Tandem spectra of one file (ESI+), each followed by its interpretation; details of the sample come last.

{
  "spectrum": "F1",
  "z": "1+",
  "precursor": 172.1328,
  "data": [[155.1064, 21, "C9H15O2+ (NH3 lost)"], [150.0140, 11], [148.9768, 10], [142.1463, 7], [137.0959, 6, "C9H13O+ (H2O + NH3 lost)"], [130.9663, 10], [119.0856, 8, "C9H11+ (2 H2O + NH3 lost)"], [110.1047, 9], [109.1013, 100, "C8H13+ (CH5NO2 lost)"], [100.1123, 24], [95.0859, 8, "C7H11+ (C2H7NO2 lost)"], [83.0860, 5, "C6H11+ (C3H7NO2 lost)"], [81.0703, 6, "C6H9+ (C3H9NO2 lost)"], [67.0549, 54, "C5H7+"]]
}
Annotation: The ion is C9H18NO2+. Elutes at 204 s.

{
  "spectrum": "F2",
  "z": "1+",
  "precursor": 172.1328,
  "data": [[155.1064, 21, "C9H15O2+ (NH3 lost)"], [150.0140, 10], [148.9768, 8], [142.1463, 10], [137.0959, 6, "C9H13O+ (H2O + NH3 lost)"], [130.9664, 8], [119.0856, 7, "C9H11+ (2 H2O + NH3 lost)"], [110.1047, 10], [109.1014, 100, "C8H13+ (CH5NO2 lost)"], [100.1124, 25], [95.0859, 9, "C7H11+ (C2H7NO2 lost)"], [83.0860, 6, "C6H11+ (C3H7NO2 lost)"], [67.0548, 53, "C5H7+"], [59.0498, 6, "C3H7O+"]]
}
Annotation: The ion is C9H18NO2+. Elutes at 215 s.

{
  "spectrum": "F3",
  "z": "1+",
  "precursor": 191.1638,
  "data": [[129.0199, 4], [128.0192, 38], [110.0089, 8], [105.9631, 8], [100.0247, 5], [59.0499, 100, "C3H7O+"], [57.0706, 20, "C4H9+"]]
}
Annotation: Ion C10H23O3+, likely [M+H]+ of C10H22O3; structure open. Likely class: Organooxygen compounds. Elutes at 220 s.
Structure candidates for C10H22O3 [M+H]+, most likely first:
- 1-(1-butoxypropan-2-yloxy)propan-2-ol, CCCCOCC(C)OCC(C)O (0.27)
- 2-(2-butoxypropoxy)propan-1-ol, CCCCOC(C)COC(C)CO (0.05)
- 3-(3-butoxypropoxy)propan-1-ol, CCCCOCCCOCCCO (in silico) (0.03)
- 1-(2-butoxypropoxy)propan-2-ol, CCCCOC(C)COCC(C)O (0.03)
- something else (0.62)

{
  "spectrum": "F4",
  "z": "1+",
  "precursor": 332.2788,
  "data": [[296.2580, 29, "C18H34NO2+ (2 H2O lost)"], [280.2348, 26], [279.2314, 100, "C18H31O2+ (2 H2O + NH3 lost)"], [261.2210, 29, "C18H29O+ (H9NO3 lost)"], [149.0595, 26], [128.9535, 24], [123.1168, 35, "C9H15+"], [121.1012, 20, "C9H13+"], [109.1013, 46, "C8H13+"], [95.0859, 85, "C7H11+"], [93.0702, 31, "C7H9+"], [81.0704, 67, "C6H9+"], [69.0705, 24, "C5H9+"], [67.0549, 35, "C5H7+"]]
}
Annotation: The ion is C18H38NO4+. Elutes at 233 s.

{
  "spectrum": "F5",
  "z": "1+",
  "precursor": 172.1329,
  "data": [[155.1064, 19, "C9H15O2+ (NH3 lost)"], [150.0140, 11], [148.9768, 8], [142.1463, 8], [137.0959, 7, "C9H13O+ (H2O + NH3 lost)"], [132.0035, 6], [122.0194, 6], [119.0856, 7, "C9H11+ (2 H2O + NH3 lost)"], [110.1048, 9], [109.1014, 100, "C8H13+ (CH5NO2 lost)"], [100.1124, 29], [95.0859, 8, "C7H11+ (C2H7NO2 lost)"], [83.0860, 6, "C6H11+ (C3H7NO2 lost)"], [67.0549, 50, "C5H7+"]]
}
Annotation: The ion is C9H18NO2+. Elutes at 237 s.

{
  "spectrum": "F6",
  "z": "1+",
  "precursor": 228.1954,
  "data": [[228.1952, 14, "C13H26NO2+ precursor"], [193.1584, 26, "C13H21O+ (H2O + NH3 lost)"], [175.1480, 67, "C13H19+ (2 H2O + NH3 lost)"], [133.1011, 25, "C10H13+ (C3H13NO2 lost)"], [119.0856, 18, "C9H11+"], [109.1014, 63, "C8H13+"], [97.1015, 34, "C7H13+"], [95.0859, 100, "C7H11+"], [93.0703, 18, "C7H9+"], [83.0860, 42, "C6H11+"], [81.0704, 36, "C6H9+"], [69.0705, 23, "C5H9+"], [67.0549, 29, "C5H7+"], [55.0550, 20, "C4H7+"]]
}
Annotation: The ion is C13H26NO2+. Likely class: Fatty Acyls. Elutes at 238 s.

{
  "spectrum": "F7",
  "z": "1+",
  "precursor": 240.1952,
  "data": [[240.1953, 41, "C14H26NO2+ precursor"], [223.1689, 99, "C14H23O2+ (NH3 lost)"], [198.2214, 37], [153.1272, 32, "C10H17O+ (C4H9NO lost)"], [135.1167, 56, "C10H15+"], [119.0854, 33, "C9H11+"], [113.0598, 89, "C6H9O2+"], [97.1015, 31, "C7H13+"], [95.0858, 58, "C7H11+"], [83.0859, 33, "C6H11+"], [81.0703, 44, "C6H9+"], [71.0497, 100, "C4H7O+"], [69.0705, 38, "C5H9+"], [67.0548, 31, "C5H7+"]]
}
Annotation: The ion is C14H26NO2+. Elutes at 244 s.

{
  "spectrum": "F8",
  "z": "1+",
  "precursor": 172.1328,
  "data": [[155.1063, 20, "C9H15O2+ (NH3 lost)"], [150.0139, 11], [148.9768, 6], [142.1462, 8], [137.0960, 7, "C9H13O+ (H2O + NH3 lost)"], [130.9664, 6], [122.0192, 6], [119.0856, 8, "C9H11+ (2 H2O + NH3 lost)"], [110.1047, 9], [109.1013, 100, "C8H13+ (CH5NO2 lost)"], [100.1123, 34], [95.0859, 7, "C7H11+ (C2H7NO2 lost)"], [81.0704, 7, "C6H9+ (C3H9NO2 lost)"], [67.0548, 51, "C5H7+"]]
}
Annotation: The ion is C9H18NO2+. Elutes at 247 s.

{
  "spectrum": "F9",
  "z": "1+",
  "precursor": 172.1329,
  "data": [[155.1065, 18, "C9H15O2+ (NH3 lost)"], [150.0140, 8], [142.1462, 7], [137.0960, 5, "C9H13O+ (H2O + NH3 lost)"], [132.0035, 5], [122.0193, 5], [119.0856, 8, "C9H11+ (2 H2O + NH3 lost)"], [110.1047, 10], [109.1014, 100, "C8H13+ (CH5NO2 lost)"], [100.1124, 33], [95.0859, 7, "C7H11+ (C2H7NO2 lost)"], [86.0969, 6], [83.0860, 9, "C6H11+ (C3H7NO2 lost)"], [67.0549, 53, "C5H7+"]]
}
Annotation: The ion is C9H18NO2+. Elutes at 258 s.

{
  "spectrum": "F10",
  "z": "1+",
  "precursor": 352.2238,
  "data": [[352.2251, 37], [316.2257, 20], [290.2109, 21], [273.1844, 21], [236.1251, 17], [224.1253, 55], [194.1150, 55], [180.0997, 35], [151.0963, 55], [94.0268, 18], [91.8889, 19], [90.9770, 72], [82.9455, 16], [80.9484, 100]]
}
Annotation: No annotation. Elutes at 260 s.

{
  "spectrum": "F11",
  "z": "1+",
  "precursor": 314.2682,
  "data": [[279.2314, 49, "C18H31O2+ (H2O + NH3 lost)"], [261.2208, 30, "C18H29O+ (2 H2O + NH3 lost)"], [218.1902, 51, "C15H24N+ (C3H12O3 lost)"], [149.0596, 30], [135.1167, 28, "C10H15+"], [121.1012, 31, "C9H13+"], [109.1014, 43, "C8H13+"], [107.0857, 33, "C8H11+"], [95.0858, 100, "C7H11+"], [93.0703, 32, "C7H9+"], [81.0703, 77, "C6H9+"], [74.0970, 33], [69.0705, 35, "C5H9+"], [67.0548, 53, "C5H7+"]]
}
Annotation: The ion is C18H36NO3+. Elutes at 261 s.

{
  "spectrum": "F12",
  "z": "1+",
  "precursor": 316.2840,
  "data": [[298.2738, 30, "C18H36NO2+ (H2O lost)"], [263.2364, 47, "C18H31O+ (2 H2O + NH3 lost)"], [245.2260, 37, "C18H29+ (H9NO3 lost)"], [149.1323, 33, "C11H17+"], [121.1013, 34, "C9H13+"], [111.1170, 43, "C8H15+"], [109.1014, 61, "C8H13+"], [97.1015, 78, "C7H13+"], [95.0859, 74, "C7H11+"], [83.0860, 83, "C6H11+"], [81.0704, 68, "C6H9+"], [74.0970, 31], [69.0705, 100, "C5H9+"], [57.0706, 41, "C4H9+"]]
}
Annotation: The ion is C18H38NO3+. Elutes at 263 s.

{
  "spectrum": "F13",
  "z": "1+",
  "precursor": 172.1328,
  "data": [[155.1064, 19, "C9H15O2+ (NH3 lost)"], [150.0141, 10], [142.1463, 5], [137.0960, 6, "C9H13O+ (H2O + NH3 lost)"], [122.0192, 5], [119.0856, 6, "C9H11+ (2 H2O + NH3 lost)"], [110.1047, 9], [109.1013, 100, "C8H13+ (CH5NO2 lost)"], [100.1124, 32], [95.0859, 7, "C7H11+ (C2H7NO2 lost)"], [88.0761, 7], [83.0860, 6, "C6H11+ (C3H7NO2 lost)"], [81.0703, 5, "C6H9+ (C3H9NO2 lost)"], [67.0549, 56, "C5H7+"]]
}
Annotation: The ion is C9H18NO2+. Elutes at 269 s.

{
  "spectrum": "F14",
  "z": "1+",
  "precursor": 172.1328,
  "data": [[155.1064, 21, "C9H15O2+ (NH3 lost)"], [150.0142, 8], [137.0959, 8, "C9H13O+ (H2O + NH3 lost)"], [119.0856, 8, "C9H11+ (2 H2O + NH3 lost)"], [111.0806, 5, "C7H11O+ (C2H7NO lost)"], [110.1047, 11], [109.1014, 100, "C8H13+ (CH5NO2 lost)"], [100.1124, 26, "C6H14N+ (C3H4O2 lost)"], [95.0859, 7, "C7H11+ (C2H7NO2 lost)"], [86.0969, 4, "C5H12N+ (C4H6O2 lost)"], [83.0860, 5, "C6H11+ (C3H7NO2 lost)"], [81.0704, 5, "C6H9+ (C3H9NO2 lost)"], [67.0549, 53, "C5H7+"]]
}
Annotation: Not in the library, but it fragments like FA 9:2 offset by +17.0265 = +H3N. (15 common, 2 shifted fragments) That gives C9H18NO2+. Treat the relationship as a lead only. Elutes at 279 s.

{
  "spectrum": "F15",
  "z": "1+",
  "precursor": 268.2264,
  "data": [[251.2000, 100, "C16H27O2+ (NH3 lost)"], [226.2525, 36], [135.1168, 28, "C10H15+"], [133.1011, 32, "C10H13+"], [121.1011, 31, "C9H13+"], [109.1014, 55, "C8H13+"], [97.1015, 31, "C7H13+"], [95.0859, 95, "C7H11+"], [85.0652, 39, "C5H9O+"], [83.0860, 44, "C6H11+"], [81.0704, 67, "C6H9+"], [69.0705, 60, "C5H9+"], [67.0548, 54, "C5H7+"], [57.0706, 48, "C4H9+"]]
}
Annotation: The ion is C16H30NO2+. Elutes at 280 s.

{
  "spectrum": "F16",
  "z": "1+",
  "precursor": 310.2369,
  "data": [[310.2366, 13, "C18H32NO3+ precursor"], [294.2146, 20], [293.2108, 100, "C18H29O3+ (NH3 lost)"], [292.2266, 44, "C18H30NO2+ (H2O lost)"], [277.2162, 14], [275.2001, 27, "C18H27O2+ (H2O + NH3 lost)"], [247.2050, 17], [165.1273, 13, "C11H17O+"], [109.1014, 15, "C8H13+"], [95.0859, 13, "C7H11+"], [81.0704, 19, "C6H9+"], [71.0862, 12, "C5H11+"], [67.0549, 14, "C5H7+"], [57.0706, 15, "C4H9+"]]
}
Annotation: The ion is C18H32NO3+. Elutes at 281 s.

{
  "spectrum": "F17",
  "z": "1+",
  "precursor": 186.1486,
  "data": [[170.1174, 18, "C9H16NO2+ (CH4 lost)"], [169.1221, 18, "C10H17O2+ (NH3 lost)"], [151.1117, 17, "C10H15O+ (H2O + NH3 lost)"], [146.0296, 18], [133.1011, 35, "C10H13+ (2 H2O + NH3 lost)"], [123.1167, 28, "C9H15+ (CH5NO2 lost)"], [119.9752, 29], [116.9518, 28], [116.1071, 24], [85.0653, 33, "C5H9O+"], [84.9601, 28], [81.0704, 100, "C6H9+"], [71.0497, 18, "C4H7O+"], [67.0549, 42, "C5H7+"]]
}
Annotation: The ion is C10H20NO2+. Elutes at 286 s.

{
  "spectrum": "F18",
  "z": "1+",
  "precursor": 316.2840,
  "data": [[316.2844, 62, "C18H38NO3+ precursor"], [254.2473, 56, "C16H32NO+ (C2H6O2 lost)"], [245.2264, 41, "C18H29+ (H9NO3 lost)"], [123.1169, 37, "C9H15+"], [109.1014, 76, "C8H13+"], [97.1014, 61, "C7H13+"], [95.0857, 95, "C7H11+"], [90.9770, 38], [83.0860, 66, "C6H11+"], [81.0703, 100, "C6H9+"], [71.0861, 39, "C5H11+"], [69.0705, 71, "C5H9+"], [67.0548, 40, "C5H7+"], [57.0705, 72, "C4H9+"]]
}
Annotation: The ion is C18H38NO3+. Elutes at 288 s.

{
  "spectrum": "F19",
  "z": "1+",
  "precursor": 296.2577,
  "data": [[279.2316, 66, "C18H31O2+ (NH3 lost)"], [261.2209, 35, "C18H29O+ (H2O + NH3 lost)"], [141.1275, 39, "C9H17O+"], [135.1168, 35, "C10H15+"], [121.1012, 63, "C9H13+"], [109.1014, 34, "C8H13+"], [107.0856, 34, "C8H11+"], [95.0859, 85, "C7H11+"], [83.0859, 53, "C6H11+"], [81.0703, 100, "C6H9+"], [71.0861, 45, "C5H11+"], [69.0704, 47, "C5H9+"], [67.0548, 52, "C5H7+"], [57.0706, 81, "C4H9+"]]
}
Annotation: The ion is C18H34NO2+. Elutes at 289 s.

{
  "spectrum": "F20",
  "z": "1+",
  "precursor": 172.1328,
  "data": [[155.1064, 19, "C9H15O2+ (NH3 lost)"], [150.0140, 8], [137.0958, 6, "C9H13O+ (H2O + NH3 lost)"], [128.1435, 5], [122.0192, 5], [119.0856, 8, "C9H11+ (2 H2O + NH3 lost)"], [111.0805, 5, "C7H11O+ (C2H7NO lost)"], [110.1046, 10], [109.1013, 100, "C8H13+ (CH5NO2 lost)"], [100.1123, 21, "C6H14N+ (C3H4O2 lost)"], [95.0859, 6, "C7H11+ (C2H7NO2 lost)"], [83.0860, 7, "C6H11+ (C3H7NO2 lost)"], [81.0704, 6, "C6H9+ (C3H9NO2 lost)"], [67.0548, 53, "C5H7+"]]
}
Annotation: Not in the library, but it fragments like FA 9:2 offset by +17.0265 = +H3N. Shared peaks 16, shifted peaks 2. That gives C9H18NO2+. The scaffold is a hypothesis. Elutes at 290 s.

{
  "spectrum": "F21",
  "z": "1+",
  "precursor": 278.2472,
  "data": [[261.2209, 39, "C18H29O+ (NH3 lost)"], [243.2103, 38, "C18H27+ (H2O + NH3 lost)"], [219.0571, 30], [149.1321, 26, "C11H17+"], [135.1167, 36, "C10H15+"], [123.1169, 38, "C9H15+"], [121.1012, 51, "C9H13+"], [109.1014, 69, "C8H13+"], [107.0858, 27, "C8H11+"], [95.0859, 83, "C7H11+"], [93.0703, 39, "C7H9+"], [81.0704, 100, "C6H9+"], [80.9484, 78], [67.0548, 57, "C5H7+"]]
}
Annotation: The ion is C18H32NO+. Elutes at 290 s.

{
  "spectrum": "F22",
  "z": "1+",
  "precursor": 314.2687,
  "data": [[279.2316, 100, "C18H31O2+ (H2O + NH3 lost)"], [271.2265, 45, "C16H31O3+ (C2H5N lost)"], [270.2423, 49, "C16H32NO2+ (C2H4O lost)"], [141.1271, 43, "C9H17O+"], [123.1169, 50, "C9H15+"], [121.1011, 51, "C9H13+"], [109.1013, 61, "C8H13+"], [95.0859, 83, "C7H11+"], [83.0860, 47, "C6H11+"], [81.0704, 92, "C6H9+"], [71.0861, 42, "C5H11+"], [69.0705, 47, "C5H9+"], [67.0549, 61, "C5H7+"], [57.0706, 82, "C4H9+"]]
}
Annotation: The ion is C18H36NO3+. Elutes at 293 s.

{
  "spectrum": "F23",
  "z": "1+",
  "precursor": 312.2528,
  "data": [[294.2420, 23], [278.2195, 21], [277.2158, 100, "C18H29O2+ (H2O + NH3 lost)"], [249.2210, 25, "C17H29O+ (CH5NO2 lost)"], [193.1586, 30, "C13H21O+"], [141.1272, 38, "C9H17O+"], [137.0959, 25, "C9H13O+"], [109.1014, 14, "C8H13+"], [95.0859, 14, "C7H11+"], [93.0703, 16, "C7H9+"], [81.0704, 36, "C6H9+"], [71.0861, 28, "C5H11+"], [67.0549, 16, "C5H7+"], [57.0706, 35, "C4H9+"]]
}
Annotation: The ion is C18H34NO3+. Elutes at 294 s.
Structure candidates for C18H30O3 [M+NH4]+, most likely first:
- 6-(5-octylfuran-2-yl)hexanoic acid, CCCCCCCCc1ccc(CCCCCC(=O)O)o1 (0.12)
- something else (0.88)

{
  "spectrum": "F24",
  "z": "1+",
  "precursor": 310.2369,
  "data": [[293.2103, 17], [277.2164, 16], [276.2036, 27], [275.2000, 100, "C18H27O2+ (H2O + NH3 lost)"], [248.2086, 20], [247.2052, 98, "C17H27O+ (CH5NO2 lost)"], [193.1584, 15, "C13H21O+"], [141.1271, 20, "C9H17O+"], [135.0804, 25, "C9H11O+"], [125.0596, 16, "C7H9O2+"], [81.0703, 26, "C6H9+"], [71.0861, 29, "C5H11+"], [69.0704, 19, "C5H9+"], [57.0706, 39, "C4H9+"]]
}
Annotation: The ion is C18H32NO3+. Elutes at 303 s.

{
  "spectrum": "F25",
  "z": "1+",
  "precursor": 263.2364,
  "data": [[263.2363, 100, "C18H31O+ precursor"], [245.2257, 26, "C18H29+ (H2O lost)"], [147.1167, 19, "C11H15+"], [135.1167, 20, "C10H15+"], [128.9534, 43], [123.1168, 25, "C9H15+"], [109.1013, 60, "C8H13+"], [95.0858, 75, "C7H11+"], [81.0704, 71, "C6H9+"], [80.9484, 19], [71.0862, 20, "C5H11+"], [69.0705, 26, "C5H9+"], [67.0548, 42, "C5H7+"], [57.0707, 19, "C4H9+"]]
}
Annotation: The ion is C18H31O+. Elutes at 305 s.

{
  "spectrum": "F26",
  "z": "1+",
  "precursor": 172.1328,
  "data": [[155.1064, 22, "C9H15O2+ (NH3 lost)"], [150.0140, 6], [137.0959, 5, "C9H13O+ (H2O + NH3 lost)"], [122.0193, 6], [119.0857, 8, "C9H11+ (2 H2O + NH3 lost)"], [111.0806, 5, "C7H11O+ (C2H7NO lost)"], [110.1047, 9], [109.1013, 100, "C8H13+ (CH5NO2 lost)"], [100.1123, 25], [95.0857, 4, "C7H11+ (C2H7NO2 lost)"], [83.0860, 5, "C6H11+ (C3H7NO2 lost)"], [81.0704, 6, "C6H9+ (C3H9NO2 lost)"], [67.0549, 53, "C5H7+"], [59.0499, 4, "C3H7O+"]]
}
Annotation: The ion is C9H18NO2+. Elutes at 311 s.

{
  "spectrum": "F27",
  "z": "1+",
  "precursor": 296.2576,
  "data": [[296.2578, 24, "C18H34NO2+ precursor"], [280.2347, 20], [279.2313, 86, "C18H31O2+ (NH3 lost)"], [147.1165, 20, "C11H15+"], [133.1010, 22, "C10H13+"], [123.1168, 22, "C9H15+"], [113.0962, 30, "C7H13O+"], [109.1013, 62, "C8H13+"], [99.0807, 22, "C6H11O+"], [95.0859, 100, "C7H11+"], [85.1016, 34, "C6H13+"], [81.0703, 80, "C6H9+"], [71.0861, 23, "C5H11+"], [67.0548, 49, "C5H7+"]]
}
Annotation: The ion is C18H34NO2+. Elutes at 316 s.

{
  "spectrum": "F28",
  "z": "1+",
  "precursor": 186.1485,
  "data": [[169.1221, 15, "C10H17O2+ (NH3 lost)"], [151.1116, 18, "C10H15O+ (H2O + NH3 lost)"], [133.1011, 29, "C10H13+ (2 H2O + NH3 lost)"], [123.1169, 32, "C9H15+ (CH5NO2 lost)"], [109.1014, 13, "C8H13+ (C2H7NO2 lost)"], [107.0858, 6, "C8H11+ (C2H9NO2 lost)"], [91.0546, 11, "C7H7+ (C3H13NO2 lost)"], [85.0652, 33, "C5H9O+"], [83.0860, 5, "C6H11+"], [82.0738, 8], [81.0704, 100, "C6H9+"], [71.0498, 17, "C4H7O+"], [67.0549, 49, "C5H7+"], [55.0550, 7, "C4H7+"]]
}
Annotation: The ion is C10H20NO2+. Elutes at 316 s.

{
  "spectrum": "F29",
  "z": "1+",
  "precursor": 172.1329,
  "data": [[155.1065, 20, "C9H15O2+ (NH3 lost)"], [137.0959, 6, "C9H13O+ (H2O + NH3 lost)"], [119.0856, 8, "C9H11+ (2 H2O + NH3 lost)"], [110.1047, 10], [109.1014, 100, "C8H13+ (CH5NO2 lost)"], [100.1124, 7, "C6H14N+ (C3H4O2 lost)"], [95.0859, 6, "C7H11+ (C2H7NO2 lost)"], [83.0860, 6, "C6H11+ (C3H7NO2 lost)"], [81.0704, 5, "C6H9+ (C3H9NO2 lost)"], [67.0549, 54, "C5H7+"], [59.0499, 4, "C3H7O+"]]
}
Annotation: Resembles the [M+H]+ spectrum of FA 9:2 (m/z 155.1067); the precursor differs by +H3N. 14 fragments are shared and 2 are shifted. Ion formula C9H18NO2+. Likely change: ammonia added, most simply the ammonium adduct of the same compound. The link is tentative. Elutes at 321 s.

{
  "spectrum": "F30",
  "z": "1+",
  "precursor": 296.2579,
  "data": [[279.2314, 71, "C18H31O2+ (NH3 lost)"], [261.2209, 41, "C18H29O+ (H2O + NH3 lost)"], [233.2260, 75, "C17H29+ (CH5NO2 lost)"], [135.1167, 80, "C10H15+"], [121.1012, 98, "C9H13+"], [109.1013, 51, "C8H13+"], [107.0857, 66, "C8H11+"], [95.0859, 100, "C7H11+"], [93.0703, 59, "C7H9+"], [83.0860, 67, "C6H11+"], [81.0704, 100, "C6H9+"], [69.0705, 62, "C5H9+"], [67.0549, 55, "C5H7+"], [57.0706, 48, "C4H9+"]]
}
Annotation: The ion is C18H34NO2+. Elutes at 326 s.

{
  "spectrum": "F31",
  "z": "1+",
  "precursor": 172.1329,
  "data": [[155.1064, 20, "C9H15O2+ (NH3 lost)"], [150.0141, 6], [149.9400, 5], [137.0960, 6, "C9H13O+ (H2O + NH3 lost)"], [119.0856, 5, "C9H11+ (2 H2O + NH3 lost)"], [110.1047, 10], [109.1013, 100, "C8H13+ (CH5NO2 lost)"], [100.1124, 20], [95.0859, 5, "C7H11+ (C2H7NO2 lost)"], [86.0969, 4], [83.0861, 6, "C6H11+ (C3H7NO2 lost)"], [81.0704, 6, "C6H9+ (C3H9NO2 lost)"], [67.0549, 54, "C5H7+"]]
}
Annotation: The ion is C9H18NO2+. Elutes at 332 s.

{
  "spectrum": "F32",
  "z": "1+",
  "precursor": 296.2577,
  "data": [[279.2314, 49, "C18H31O2+ (NH3 lost)"], [233.2260, 56, "C17H29+ (CH5NO2 lost)"], [135.1167, 75, "C10H15+"], [121.1012, 84, "C9H13+"], [109.1014, 61, "C8H13+"], [107.0858, 54, "C8H11+"], [97.1015, 58, "C7H13+"], [95.0859, 90, "C7H11+"], [83.0860, 80, "C6H11+"], [81.0704, 100, "C6H9+"], [71.0861, 61, "C5H11+"], [69.0705, 70, "C5H9+"], [67.0548, 63, "C5H7+"], [57.0706, 88, "C4H9+"]]
}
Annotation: The ion is C18H34NO2+. Elutes at 337 s.

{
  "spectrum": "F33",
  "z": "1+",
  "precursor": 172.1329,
  "data": [[155.1063, 20, "C9H15O2+ (NH3 lost)"], [150.0137, 4], [137.0960, 7, "C9H13O+ (H2O + NH3 lost)"], [119.0856, 6, "C9H11+ (2 H2O + NH3 lost)"], [111.0806, 5, "C7H11O+ (C2H7NO lost)"], [110.1047, 12], [109.1014, 100, "C8H13+ (CH5NO2 lost)"], [100.1124, 14, "C6H14N+ (C3H4O2 lost)"], [95.0858, 7, "C7H11+ (C2H7NO2 lost)"], [83.0860, 7, "C6H11+ (C3H7NO2 lost)"], [81.0704, 4, "C6H9+ (C3H9NO2 lost)"], [67.0549, 46, "C5H7+"]]
}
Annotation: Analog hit: FA 9:2 | [M+H]+ | delta +17.0265 | +H3N. 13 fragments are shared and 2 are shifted. That gives C9H18NO2+. The formula is firmer than the structure. Elutes at 342 s.

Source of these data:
Mass spectrometer: Q Exactive
Study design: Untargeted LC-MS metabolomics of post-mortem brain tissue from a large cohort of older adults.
Sample: run type: blank
Study: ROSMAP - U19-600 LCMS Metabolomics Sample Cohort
